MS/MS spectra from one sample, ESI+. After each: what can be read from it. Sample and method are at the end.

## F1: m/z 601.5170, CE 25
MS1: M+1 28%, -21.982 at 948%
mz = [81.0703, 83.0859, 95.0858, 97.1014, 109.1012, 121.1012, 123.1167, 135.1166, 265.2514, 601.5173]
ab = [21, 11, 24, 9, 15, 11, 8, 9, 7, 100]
C39H69O4+; most likely C39H70O5 as [M+H-H2O]+. No structure assigned. Class: Glycerolipids. (p = 0.95). Observed at 1090 s.
Annotated peaks: 81.0703: C6H9+ | 83.0859: C6H11+ | 95.0858: C7H11+ | 97.1014: C7H13+ | 109.1012: C8H13+ | 121.1012: C9H13+ | 123.1167: C9H15+ | 135.1166: C10H15+ | 601.5173: precursor

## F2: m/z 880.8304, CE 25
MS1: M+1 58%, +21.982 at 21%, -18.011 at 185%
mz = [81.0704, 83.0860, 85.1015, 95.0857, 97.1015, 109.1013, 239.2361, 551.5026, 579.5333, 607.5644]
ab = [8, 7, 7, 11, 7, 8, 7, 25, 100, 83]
Level 3: TG 52:0 | C55H106O6 | [M+NH4]+. Only the total of carbons and double bonds is known. Observed at 1090 s.
Annotated peaks: 81.0704: C6H9+ | 83.0860: C6H11+ | 85.1015: C6H13+ | 95.0857: C7H11+ | 97.1015: C7H13+ | 109.1013: C8H13+ | 551.5026: C35H67O4+ | 579.5333: C37H71O4+

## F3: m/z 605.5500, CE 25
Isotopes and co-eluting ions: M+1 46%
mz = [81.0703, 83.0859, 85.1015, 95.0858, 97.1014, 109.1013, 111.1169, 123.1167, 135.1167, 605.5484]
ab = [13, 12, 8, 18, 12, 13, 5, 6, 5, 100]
The ion is C39H73O4+. (p = 1.00). Observed at 1090 s.
Annotated peaks: 81.0703: C6H9+ | 83.0859: C6H11+ | 85.1015: C6H13+ | 95.0858: C7H11+ | 97.1014: C7H13+ | 109.1013: C8H13+ | 111.1169: C8H15+ | 123.1167: C9H15+ | 135.1167: C10H15+ | 605.5484: precursor

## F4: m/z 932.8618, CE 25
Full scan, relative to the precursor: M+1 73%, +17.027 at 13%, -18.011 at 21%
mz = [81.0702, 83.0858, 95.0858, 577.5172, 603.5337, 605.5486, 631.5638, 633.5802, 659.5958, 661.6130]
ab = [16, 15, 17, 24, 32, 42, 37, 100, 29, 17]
triacylglycerol; TG 56:2; C59H110O6; [M+NH4]+. Observed at 1091 s.
Annotated peaks: 81.0702: C6H9+ | 83.0858: C6H11+ | 95.0858: C7H11+ | 603.5337: C39H71O4+ | 633.5802: C41H77O4+ | 659.5958: C43H79O4+ | 661.6130: C43H81O4+

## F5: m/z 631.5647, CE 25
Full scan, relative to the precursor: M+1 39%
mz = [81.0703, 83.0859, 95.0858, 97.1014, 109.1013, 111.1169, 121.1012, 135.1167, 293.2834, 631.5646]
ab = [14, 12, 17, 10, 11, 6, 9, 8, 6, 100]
The ion is C41H75O4+. (p = 0.95). Observed at 1091 s.
Annotated peaks: 81.0703: C6H9+ | 83.0859: C6H11+ | 95.0858: C7H11+ | 97.1014: C7H13+ | 109.1013: C8H13+ | 111.1169: C8H15+ | 121.1012: C9H13+ | 135.1167: C10H15+ | 293.2834: C20H37O+ | 631.5646: precursor

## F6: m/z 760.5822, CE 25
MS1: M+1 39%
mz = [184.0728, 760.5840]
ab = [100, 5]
C42H83NO8P+; most likely C42H82NO8P as [M+H]+. No structure assigned. Class: Glycerophospholipids. (p = 0.94). Observed at 1092 s.
Annotated peaks: 184.0728: C5H15NO4P+ | 760.5840: precursor

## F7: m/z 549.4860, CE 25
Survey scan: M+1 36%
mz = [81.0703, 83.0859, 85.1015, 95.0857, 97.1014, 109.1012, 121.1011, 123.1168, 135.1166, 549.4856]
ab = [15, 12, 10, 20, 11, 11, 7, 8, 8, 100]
The ion is C35H65O4+. Class: Glycerolipids. (p = 1.00). Observed at 1092 s.
Annotated peaks: 81.0703: C6H9+ | 83.0859: C6H11+ | 85.1015: C6H13+ | 95.0857: C7H11+ | 97.1014: C7H13+ | 109.1012: C8H13+ | 121.1011: C9H13+ | 123.1168: C9H15+ | 135.1166: C10H15+ | 549.4856: precursor

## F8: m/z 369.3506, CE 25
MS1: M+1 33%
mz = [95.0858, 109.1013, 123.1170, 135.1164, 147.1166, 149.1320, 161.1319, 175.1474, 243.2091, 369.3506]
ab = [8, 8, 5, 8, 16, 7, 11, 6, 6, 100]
The ion is C27H45+. Class: Steroids and steroid derivatives. May be an in-source fragment. (p = 1.00). Observed at 1093 s.
Annotated peaks: 95.0858: C7H11+ | 109.1013: C8H13+ | 123.1170: C9H15+ | 135.1164: C10H15+ | 147.1166: C11H15+ | 149.1320: C11H17+ | 161.1319: C12H17+ | 175.1474: C13H19+ (C14H26 lost) | 369.3506: precursor

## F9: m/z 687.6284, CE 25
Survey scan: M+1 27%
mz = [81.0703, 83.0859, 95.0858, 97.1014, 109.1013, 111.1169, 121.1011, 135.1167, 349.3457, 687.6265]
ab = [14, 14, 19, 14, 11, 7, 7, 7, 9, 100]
Ion formula probably C45H83O4+. Observed at 1093 s.
Annotated peaks: 81.0703: C6H9+ | 83.0859: C6H11+ | 95.0858: C7H11+ | 97.1014: C7H13+ | 109.1013: C8H13+ | 111.1169: C8H15+ | 121.1011: C9H13+ | 135.1167: C10H15+ | 349.3457: C24H45O+ | 687.6265: precursor

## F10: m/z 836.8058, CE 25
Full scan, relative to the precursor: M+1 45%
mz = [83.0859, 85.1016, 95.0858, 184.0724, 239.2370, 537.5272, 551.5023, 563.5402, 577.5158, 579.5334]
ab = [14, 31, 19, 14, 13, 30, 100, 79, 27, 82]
The ion is C53H106NO5+. Class: Glycerolipids. (p = 0.98). Observed at 1094 s.
Annotated peaks: 83.0859: C6H11+ | 85.1016: C6H13+ | 95.0858: C7H11+ | 184.0724: C9H12O4+• | 239.2370: C16H31O+ | 551.5023: C35H67O4+ | 563.5402: C37H71O3+ | 579.5334: C37H71O4+

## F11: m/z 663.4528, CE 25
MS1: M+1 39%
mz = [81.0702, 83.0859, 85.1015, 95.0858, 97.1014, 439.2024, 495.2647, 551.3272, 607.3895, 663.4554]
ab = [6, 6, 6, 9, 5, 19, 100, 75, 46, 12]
Level 2: Tris(2,4-di-tert-butylphenyl)phosphate | C42H63O4P | [M+H]+ | CC(C)(C)c1ccc(OP(=O)(Oc2ccc(C(C)(C)C)cc2C(C)(C)C)Oc2ccc(C(C)(C)C)cc2C(C)(C)C)c(C(C)(C)C)c1. Observed at 1094 s.
Annotated peaks: 439.2024: C26H32O4P+ | 495.2647: C30H40O4P+ (C12H24 lost) | 551.3272: C34H48O4P+ (C8H16 lost) | 607.3895: C38H56O4P+ (C4H8 lost) | 663.4554: precursor

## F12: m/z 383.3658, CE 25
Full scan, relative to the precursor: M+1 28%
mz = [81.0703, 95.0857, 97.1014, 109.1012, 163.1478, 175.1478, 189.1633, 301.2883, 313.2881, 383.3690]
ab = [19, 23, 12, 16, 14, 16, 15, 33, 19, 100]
The ion is C28H47+. Class: Steroids and steroid derivatives. (p = 0.95). Observed at 1094 s.
Annotated peaks: 81.0703: C6H9+ | 95.0857: C7H11+ | 97.1014: C7H13+ | 109.1012: C8H13+ | 163.1478: C12H19+ | 175.1478: C13H19+ | 189.1633: C14H21+ (C14H26 lost) | 301.2883: C22H37+ (C6H10 lost) | 383.3690: precursor

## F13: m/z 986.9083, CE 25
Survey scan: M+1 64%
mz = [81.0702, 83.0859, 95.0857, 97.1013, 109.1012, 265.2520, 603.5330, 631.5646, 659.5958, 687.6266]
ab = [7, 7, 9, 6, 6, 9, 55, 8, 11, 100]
[M+NH4]+ of TG 60:3, C63H116O6 (rule-based lipid annotation). Sum composition; the individual chains are not resolved. Observed at 1094 s.
Annotated peaks: 81.0702: C6H9+ | 83.0859: C6H11+ | 95.0857: C7H11+ | 97.1013: C7H13+ | 109.1012: C8H13+ | 265.2520: C18H33O+ | 631.5646: C41H75O4+ | 659.5958: C43H79O4+

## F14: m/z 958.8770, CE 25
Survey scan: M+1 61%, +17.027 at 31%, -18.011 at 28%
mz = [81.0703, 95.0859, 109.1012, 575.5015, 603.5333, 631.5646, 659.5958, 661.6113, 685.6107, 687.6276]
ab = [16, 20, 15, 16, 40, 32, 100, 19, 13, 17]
triacylglycerol; TG 58:3; C61H112O6; [M+NH4]+. Observed at 1094 s.
Annotated peaks: 81.0703: C6H9+ | 95.0859: C7H11+ | 109.1012: C8H13+ | 603.5333: C39H71O4+ | 631.5646: C41H75O4+ | 659.5958: C43H79O4+ | 661.6113: C43H81O4+ | 687.6276: C45H83O4+

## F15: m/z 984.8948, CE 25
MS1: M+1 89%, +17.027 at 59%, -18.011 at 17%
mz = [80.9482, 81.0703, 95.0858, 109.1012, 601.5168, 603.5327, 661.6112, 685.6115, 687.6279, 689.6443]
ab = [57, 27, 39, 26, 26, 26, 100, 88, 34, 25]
Level 3: TG 60:4 | C63H114O6 | [M+NH4]+. Observed at 1094 s.
Annotated peaks: 81.0703: C6H9+ | 95.0858: C7H11+ | 109.1012: C8H13+ | 685.6115: C45H81O4+ | 687.6279: C45H83O4+ | 689.6443: C45H85O4+

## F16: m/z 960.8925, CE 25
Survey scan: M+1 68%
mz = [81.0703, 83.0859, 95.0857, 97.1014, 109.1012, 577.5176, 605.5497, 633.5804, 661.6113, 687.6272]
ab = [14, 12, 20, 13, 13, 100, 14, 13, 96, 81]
triacylglycerol; TG 58:2; C61H114O6; [M+NH4]+. Observed at 1095 s.
Annotated peaks: 81.0703: C6H9+ | 83.0859: C6H11+ | 95.0857: C7H11+ | 97.1014: C7H13+ | 109.1012: C8H13+ | 577.5176: C37H69O4+ | 605.5497: C39H73O4+ | 633.5804: C41H77O4+ | 661.6113: C43H81O4+ | 687.6272: C45H83O4+

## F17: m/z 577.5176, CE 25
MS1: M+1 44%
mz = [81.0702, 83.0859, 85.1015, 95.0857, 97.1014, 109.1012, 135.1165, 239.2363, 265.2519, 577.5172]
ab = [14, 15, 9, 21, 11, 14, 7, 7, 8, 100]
The ion is C37H69O4+. Class: Glycerolipids. (p = 1.00). Observed at 1095 s.
Annotated peaks: 81.0702: C6H9+ | 83.0859: C6H11+ | 85.1015: C6H13+ | 95.0857: C7H11+ | 97.1014: C7H13+ | 109.1012: C8H13+ | 135.1165: C10H15+ | 239.2363: C16H31O+ | 265.2519: C18H33O+ | 577.5172: precursor

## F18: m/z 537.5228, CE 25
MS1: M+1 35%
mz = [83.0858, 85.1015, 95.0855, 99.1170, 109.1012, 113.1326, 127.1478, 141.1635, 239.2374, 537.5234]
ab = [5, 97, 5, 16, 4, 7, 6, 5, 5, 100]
Formula only (level 4): ion C35H69O3+; adduct uncertain. Observed at 1095 s.
Annotated peaks: 83.0858: C6H11+ | 85.1015: C6H13+ | 95.0855: C7H11+ | 99.1170: C7H15+ | 109.1012: C8H13+ | 113.1326: C8H17+ | 127.1478: C9H19+ | 141.1635: C10H21+ | 239.2374: C16H31O+ | 537.5234: precursor

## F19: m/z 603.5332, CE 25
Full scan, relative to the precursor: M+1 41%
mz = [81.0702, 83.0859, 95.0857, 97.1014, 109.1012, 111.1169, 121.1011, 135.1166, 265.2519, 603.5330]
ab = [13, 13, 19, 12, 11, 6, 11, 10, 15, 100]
The ion is C39H71O4+. Class: Glycerolipids. (p = 1.00). Observed at 1095 s.
Annotated peaks: 81.0702: C6H9+ | 83.0859: C6H11+ | 95.0857: C7H11+ | 97.1014: C7H13+ | 109.1012: C8H13+ | 111.1169: C8H15+ | 121.1011: C9H13+ | 135.1166: C10H15+ | 265.2519: C18H33O+ | 603.5330: precursor

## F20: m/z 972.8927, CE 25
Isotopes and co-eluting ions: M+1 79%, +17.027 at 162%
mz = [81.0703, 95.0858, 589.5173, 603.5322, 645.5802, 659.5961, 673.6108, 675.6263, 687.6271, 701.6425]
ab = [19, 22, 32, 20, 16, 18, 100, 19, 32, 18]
Lipid: TG 59:3 (C62H114O6, [M+NH4]+). Only the total of carbons and double bonds is known. Observed at 1095 s.
Annotated peaks: 81.0703: C6H9+ | 95.0858: C7H11+ | 645.5802: C42H77O4+ | 659.5961: C43H79O4+ | 687.6271: C45H83O4+ | 701.6425: C46H85O4+

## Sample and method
Species: Homo sapiens
Acquired on: ABI Sciex 6600 TripleTOF
Material: Cultured cells
Strain: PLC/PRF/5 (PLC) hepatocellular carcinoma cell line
Genotype: wild type
Sample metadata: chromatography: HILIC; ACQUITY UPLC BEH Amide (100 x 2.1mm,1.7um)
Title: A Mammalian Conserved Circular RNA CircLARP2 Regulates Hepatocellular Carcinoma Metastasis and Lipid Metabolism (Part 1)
